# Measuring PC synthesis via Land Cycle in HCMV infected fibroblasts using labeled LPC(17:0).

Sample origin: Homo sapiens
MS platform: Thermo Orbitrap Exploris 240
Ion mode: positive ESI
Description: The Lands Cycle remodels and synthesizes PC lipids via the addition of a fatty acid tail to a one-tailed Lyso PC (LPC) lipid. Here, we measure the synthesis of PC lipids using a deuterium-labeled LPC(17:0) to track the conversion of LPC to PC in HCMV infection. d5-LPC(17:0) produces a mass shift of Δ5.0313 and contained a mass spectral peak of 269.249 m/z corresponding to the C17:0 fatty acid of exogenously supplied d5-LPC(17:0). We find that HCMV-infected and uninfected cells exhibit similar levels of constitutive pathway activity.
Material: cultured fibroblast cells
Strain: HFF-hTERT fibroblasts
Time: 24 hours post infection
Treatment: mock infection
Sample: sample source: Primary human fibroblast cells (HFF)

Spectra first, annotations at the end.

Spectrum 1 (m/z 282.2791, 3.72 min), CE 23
282.279 (100, C18H36NO+ (precursor)), 252.269 (3, C17H34N+ (loss of CH2O)), 264.269 (2, C18H34N+ (loss of H2O)), 95.086 (1, C7H11+), 189.778 (1), 140.094 (1), 166.962 (1), 74.095 (1)
Spectrum 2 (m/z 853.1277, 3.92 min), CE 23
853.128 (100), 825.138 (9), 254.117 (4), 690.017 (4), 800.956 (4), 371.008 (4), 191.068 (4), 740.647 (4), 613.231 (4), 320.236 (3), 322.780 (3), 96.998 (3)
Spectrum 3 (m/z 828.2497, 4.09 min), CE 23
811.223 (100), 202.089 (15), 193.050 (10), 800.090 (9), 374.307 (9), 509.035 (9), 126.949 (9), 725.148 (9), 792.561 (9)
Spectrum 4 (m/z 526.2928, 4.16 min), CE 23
385.274 (100, C25H37O3+), 483.238 (5)
Spectrum 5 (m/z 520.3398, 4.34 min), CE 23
184.073 (100, C5H15NO4P+), 520.339 (50, C26H51NO7P+ (precursor)), 104.107 (14, C5H14NO+), 502.330 (8, C26H49NO6P+ (loss of H2O))
Spectrum 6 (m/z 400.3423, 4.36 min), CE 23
400.342 (100, C23H46NO4+ (precursor)), 341.269 (7, C20H37O4+ (loss of C3H9N)), 85.028 (6, C4H5O2+), 297.298 (3), 60.081 (3, C3H10N+), 59.889 (2), 310.109 (2), 367.409 (2), 321.672 (2)
Spectrum 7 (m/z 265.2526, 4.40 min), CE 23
265.252 (100, C18H33O+ (precursor)), 247.242 (23, C18H31+ (loss of H2O)), 203.794 (6), 149.133 (6, C11H17+), 97.101 (5, C7H13+), 119.903 (5), 87.938 (5), 189.982 (5)
Spectrum 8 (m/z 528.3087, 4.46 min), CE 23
387.289 (100, C25H39O3+), 528.302 (2, C27H47NO7P+ (precursor))

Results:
1 (282.2791): Ion formula C18H36NO+; adduct and structure open. May be an in-source fragment.
2 (853.1277): Not annotated.
3 (828.2497): No annotation.
4 (526.2928): LPE 22:6, C27H44NO7P, [M+H]+; lysophosphatidylethanolamine by its class-specific fragments.
5 (520.3398): Level 3: LPC 18:2 | C26H50NO7P | [M+H]+.
6 (400.3423): acylcarnitine; CAR 16:0; C23H45NO4; [M+H]+. The spectrum gives chain length, not branching or attachment site.
7 (265.2526): Ion formula C18H33O+; adduct and structure open. May be an in-source fragment.
8 (528.3087): lysophosphatidylethanolamine; LPE 22:5; C27H46NO7P; [M+H]+.
